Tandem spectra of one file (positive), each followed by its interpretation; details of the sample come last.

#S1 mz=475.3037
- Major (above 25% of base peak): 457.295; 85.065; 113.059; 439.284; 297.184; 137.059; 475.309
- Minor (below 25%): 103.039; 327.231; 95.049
Assigned ions: 457.295 C28H41O5+, 439.284 C28H39O4+, 297.184 C20H25O2+, 137.059 C8H9O2+, 113.059 C6H9O2+, 85.065 C5H9O+. Composition C28H43O6+; not identified further. Elutes at 319 s.

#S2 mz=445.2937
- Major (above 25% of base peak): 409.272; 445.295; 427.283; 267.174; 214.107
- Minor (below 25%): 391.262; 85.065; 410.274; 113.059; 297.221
Peaks explained: 427.283 C27H39O4+, 409.272 C27H37O3+. Composition C27H41O5+; not identified further. Elutes at 319 s.

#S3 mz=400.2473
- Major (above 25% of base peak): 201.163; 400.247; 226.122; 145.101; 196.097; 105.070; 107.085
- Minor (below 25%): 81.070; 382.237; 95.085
Assigned ions: 201.163 C15H21+, 145.101 C11H13+. Tentative: Altersetin (C24H33NO4, [M+H]+), OC1=NC(C(C)O)C(=O)C1=C(O)C1(C)C(C=CC=CC)C=CC2CC(C)CCC21, or a close isomer. The spectrum does not separate it from CC=CC=CC1C=CC2CC(C)CCC2C1(C)C(=O)c1c(O)[nH]c(C(C)O)c1O. (Organoheterocyclic compounds / Pyrrolines). Elutes at 319 s.

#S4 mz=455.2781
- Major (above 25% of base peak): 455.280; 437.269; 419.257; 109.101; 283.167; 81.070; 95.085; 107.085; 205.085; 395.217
Fragments: 437.269 C28H37O4+, 419.257 C28H35O3+, 109.101 C8H13+. Composition C28H39O5+; not identified further. Elutes at 319 s.

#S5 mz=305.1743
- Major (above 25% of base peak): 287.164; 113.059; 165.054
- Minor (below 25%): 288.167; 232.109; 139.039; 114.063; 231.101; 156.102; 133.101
Peaks explained: 287.164 C18H23O3+, 165.054 C9H9O3+, 139.039 C7H7O3+, 113.059 C6H9O2+. Composition C18H25O4+; not identified further. Elutes at 320 s.

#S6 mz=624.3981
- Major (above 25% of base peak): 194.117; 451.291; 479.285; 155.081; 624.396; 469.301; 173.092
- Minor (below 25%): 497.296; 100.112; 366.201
Assigned ions: 479.285 C24H39N4O6+, 451.291 C23H39N4O5+, 194.117 C11H16NO2+. Ion C31H54N5O8+, likely [M+H]+ of C31H53N5O8; structure open. Likely class: Peptidomimetics. Elutes at 320 s.

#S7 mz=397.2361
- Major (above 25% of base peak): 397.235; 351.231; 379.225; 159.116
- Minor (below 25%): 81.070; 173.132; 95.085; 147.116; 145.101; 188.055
Fragment formulas: 379.225 C25H31O3+, 351.231 C24H31O2+. Tentative composition C25H33O4+. Elutes at 321 s.

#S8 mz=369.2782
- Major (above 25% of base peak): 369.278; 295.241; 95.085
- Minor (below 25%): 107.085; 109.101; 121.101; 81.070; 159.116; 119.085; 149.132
Fragments: 295.241 C22H31+, 95.085 C7H11+. Composition C25H37O2+; not identified further. Elutes at 322 s.

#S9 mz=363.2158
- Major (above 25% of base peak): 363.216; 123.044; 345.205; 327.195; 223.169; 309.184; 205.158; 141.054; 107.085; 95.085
Ion C21H31O5+, likely [M+H]+ of C21H30O5; structure open. Likely class: Prenol lipids. Elutes at 324 s.
Possible structures for C21H30O5 [M+H]+ (probability): Tricycloalternarene K, CC(CCCC(C)C1=CCC2(C)OC3=C(CC12)C(=O)CCC3O)C(=O)O 8%; CC(CCCC(C)C1=CCC2(C)OC3=C(CC12)C(=O)C(O)CC3)C(=O)O 4%; CC(C=O)=CCCC(C)C1=CCC(C)(O)C1CC1=C(O)CCC(O)C1=O 3%; something else 85%

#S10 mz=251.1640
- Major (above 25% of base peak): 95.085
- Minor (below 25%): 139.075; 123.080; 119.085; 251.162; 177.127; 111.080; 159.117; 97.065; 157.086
Fragments: 139.075 C8H11O2+, 123.080 C8H11O+, 95.085 C7H11+. Ion C15H23O3+, likely [M+H]+ of C15H22O3; structure open. Elutes at 325 s.

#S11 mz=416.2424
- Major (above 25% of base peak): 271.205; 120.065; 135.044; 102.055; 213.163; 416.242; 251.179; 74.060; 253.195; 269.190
Fragments: 271.205 C19H27O+, 135.044 C8H7O2+, 120.065 C4H10NO3+. Composition C24H34NO5+; not identified further. Elutes at 325 s.

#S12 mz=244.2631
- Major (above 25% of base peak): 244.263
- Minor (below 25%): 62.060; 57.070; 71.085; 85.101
Assigned ions: 71.085 C5H11+, 62.060 C2H8NO+, 57.070 C4H9+. Ion C15H34NO+, likely [M+H]+ of C15H33NO; structure open. Elutes at 329 s.
Possible structures for C15H33NO [M+H]+ (probability): 2-(tridecan-2-ylamino)ethanol, CCCCCCCCCCCC(C)NCCO 16%; something else 84%

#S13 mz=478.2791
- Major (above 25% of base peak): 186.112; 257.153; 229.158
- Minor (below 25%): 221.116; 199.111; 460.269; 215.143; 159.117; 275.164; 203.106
Peaks explained: 257.153 C17H21O2+, 229.158 C16H21O+, 221.116 C13H17O3+, 186.112 C9H16NO3+. Composition C26H40NO7+; not identified further. Elutes at 329 s.
Possible structures for C26H39NO7 [M+H]+ (probability): CC(=CC(C)C(=O)CCCC1CC(=O)NC(=O)C1)C1OC(=O)C=CCCCCC(O)C(O)C1C (in silico) 5%; CC(=CC(C)C(=O)CCCC1CC(=O)NC(=O)C1)C(O)C(C)C(O)CC=CCCC=CC(=O)O 4%; CC(=CC(C)CCC=CCCC=CC(=O)O)C(O)C(C)C(=O)CC(O)CC1CC(=O)NC(=O)C1 4%; something else 87%

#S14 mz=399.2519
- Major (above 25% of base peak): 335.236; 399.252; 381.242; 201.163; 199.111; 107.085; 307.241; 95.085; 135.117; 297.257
Main product ions: 381.242 C25H33O3+, 335.236 C24H31O+, 307.241 C23H31+, 201.163 C15H21+, 199.111 C14H15O+, 107.085 C8H11+. Composition C25H35O4+; not identified further. Elutes at 329 s.

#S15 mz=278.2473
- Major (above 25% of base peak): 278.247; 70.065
Ion C18H32NO+, likely [M+H]+ of C18H31NO; structure open. Elutes at 330 s.

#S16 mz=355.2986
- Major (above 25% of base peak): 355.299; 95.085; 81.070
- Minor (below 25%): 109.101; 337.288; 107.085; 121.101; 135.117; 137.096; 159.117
Peaks explained: 337.288 C25H37+, 135.117 C10H15+, 109.101 C8H13+, 107.085 C8H11+, 95.085 C7H11+, 81.070 C6H9+. Composition C25H39O+; not identified further. Elutes at 331 s.

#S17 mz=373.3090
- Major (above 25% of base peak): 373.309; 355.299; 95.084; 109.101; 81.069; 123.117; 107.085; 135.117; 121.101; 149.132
Fragment formulas: 355.299 C25H39O+, 109.101 C8H13+. Composition C25H41O2+; not identified further. Elutes at 331 s.

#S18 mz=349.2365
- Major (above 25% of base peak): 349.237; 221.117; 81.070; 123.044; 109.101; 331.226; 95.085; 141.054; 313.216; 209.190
Composition C21H33O4+; not identified further. Likely class: Prenol lipids. Elutes at 331 s.

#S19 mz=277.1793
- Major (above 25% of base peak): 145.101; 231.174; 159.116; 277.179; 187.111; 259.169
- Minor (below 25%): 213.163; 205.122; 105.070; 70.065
Peaks explained: 259.169 C17H23O2+, 231.174 C16H23O+, 213.163 C16H21+, 187.111 C13H15O+, 159.116 C12H15+, 145.101 C11H13+. Precursor ion composition C17H25O3+; no structure assigned. Elutes at 333 s.

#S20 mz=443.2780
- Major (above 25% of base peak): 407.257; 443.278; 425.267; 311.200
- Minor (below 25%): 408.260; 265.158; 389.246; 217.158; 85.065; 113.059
Fragments: 425.267 C27H37O4+, 407.257 C27H35O3+. Composition C27H39O5+; not identified further. Elutes at 333 s.

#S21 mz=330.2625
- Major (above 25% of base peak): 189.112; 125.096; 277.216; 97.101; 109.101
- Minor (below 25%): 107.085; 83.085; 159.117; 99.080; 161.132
Peaks explained: 277.216 C18H29O2+, 189.112 C9H17O4+, 125.096 C8H13O+, 109.101 C8H13+, 107.085 C8H11+, 97.101 C7H13+. Ion C18H36NO4+, likely [M+NH4]+ of C18H32O4; structure open. Likely class: Fatty Acyls. Elutes at 334 s.

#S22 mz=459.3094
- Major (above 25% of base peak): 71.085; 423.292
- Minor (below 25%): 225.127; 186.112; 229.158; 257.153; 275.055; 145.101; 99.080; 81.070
Peaks explained: 229.158 C16H21O+, 225.127 C16H17O+, 71.085 C5H11+. Composition C28H43O5+; not identified further. Elutes at 334 s.

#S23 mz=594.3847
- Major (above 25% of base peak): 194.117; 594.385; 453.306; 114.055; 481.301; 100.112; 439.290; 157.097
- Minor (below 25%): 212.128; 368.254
Assigned ions: 481.301 C24H41N4O6+, 453.306 C23H41N4O5+, 194.117 C11H16NO2+, 114.055 C5H8NO2+. Composition C30H52N5O7+; not identified further. Likely class: Peptidomimetics. Elutes at 335 s.

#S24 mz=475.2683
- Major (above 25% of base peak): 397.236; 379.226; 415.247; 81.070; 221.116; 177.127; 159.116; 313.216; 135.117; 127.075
Assigned ions: 415.247 C25H35O5+, 397.236 C25H33O4+, 379.226 C25H31O3+, 81.070 C6H9+. Composition C27H39O7+; not identified further. Elutes at 336 s.

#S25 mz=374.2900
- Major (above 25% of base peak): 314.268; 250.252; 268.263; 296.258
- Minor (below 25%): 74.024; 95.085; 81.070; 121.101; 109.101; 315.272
Ion C20H40NO5+, likely [M+H]+ of C20H39NO5; structure open. Likely class: Carboxylic acids and derivatives. Elutes at 337 s.
Possible structures for C20H39NO5 [M+H]+ (probability): CCCCCCCCCCCCCC(CC(O)C(N)C(=O)O)OC(C)=O (in silico) 12%; something else 88%

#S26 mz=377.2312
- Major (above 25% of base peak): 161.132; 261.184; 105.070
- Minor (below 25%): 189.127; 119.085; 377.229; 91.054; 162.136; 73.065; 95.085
Assigned ions: 261.184 C17H25O2+, 161.132 C12H17+, 105.070 C8H9+. Composition C22H33O5+; not identified further. Likely class: Prenol lipids. Elutes at 337 s.

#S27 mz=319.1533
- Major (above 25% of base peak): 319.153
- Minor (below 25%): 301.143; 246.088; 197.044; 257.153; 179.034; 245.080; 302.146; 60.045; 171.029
Assigned ions: 301.143 C18H21O4+, 197.044 C9H9O5+. Ion C18H23O5+, likely [M+H]+ of C18H22O5; structure open. Elutes at 338 s.

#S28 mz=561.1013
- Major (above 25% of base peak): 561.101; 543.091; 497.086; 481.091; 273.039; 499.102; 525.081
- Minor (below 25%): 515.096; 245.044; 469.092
Fragments: 543.091 C29H19O11+, 525.081 C29H17O10+, 499.102 C28H19O9+, 497.086 C28H17O9+, 481.091 C28H17O8+, 273.039 C14H9O6+. Composition C29H21O12+; not identified further. Elutes at 339 s.

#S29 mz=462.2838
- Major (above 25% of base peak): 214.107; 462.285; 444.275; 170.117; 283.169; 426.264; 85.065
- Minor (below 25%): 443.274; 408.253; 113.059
Peaks explained: 444.275 C26H38NO5+, 426.264 C26H36NO4+, 283.169 C19H23O2+, 214.107 C10H16NO4+, 170.117 C9H16NO2+, 85.065 C5H9O+. Tentative composition C26H40NO6+. Elutes at 340 s.

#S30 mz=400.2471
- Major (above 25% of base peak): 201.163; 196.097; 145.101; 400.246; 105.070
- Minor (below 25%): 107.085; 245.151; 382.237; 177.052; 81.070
Assigned ions: 201.163 C15H21+, 196.097 C10H14NO3+, 145.101 C11H13+, 105.070 C8H9+. [M+H]+ of C24H33NO4. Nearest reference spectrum Altersetin, OC1=NC(C(C)O)C(=O)C1=C(O)C1(C)C(C=CC=CC)C=CC2CC(C)CCC21; the fit is partial, so an isomer is as likely. Could also be CC=CC=CC1C=CC2CC(C)CCC2C1(C)C(=O)c1c(O)[nH]c(C(C)O)c1O. Belongs to Organoheterocyclic compounds > Pyrrolines. Elutes at 340 s.

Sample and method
Sample origin: Alternaria
Instrument: Q Exactive
Study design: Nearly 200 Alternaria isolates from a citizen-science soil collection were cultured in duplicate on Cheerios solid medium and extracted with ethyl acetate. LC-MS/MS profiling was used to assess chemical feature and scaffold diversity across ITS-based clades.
Extract: ethyl acetate
Time: 3 weeks
Method: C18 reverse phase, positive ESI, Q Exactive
Material: fungal culture extract
Title: Chemical and Genetic Fungal Diversity
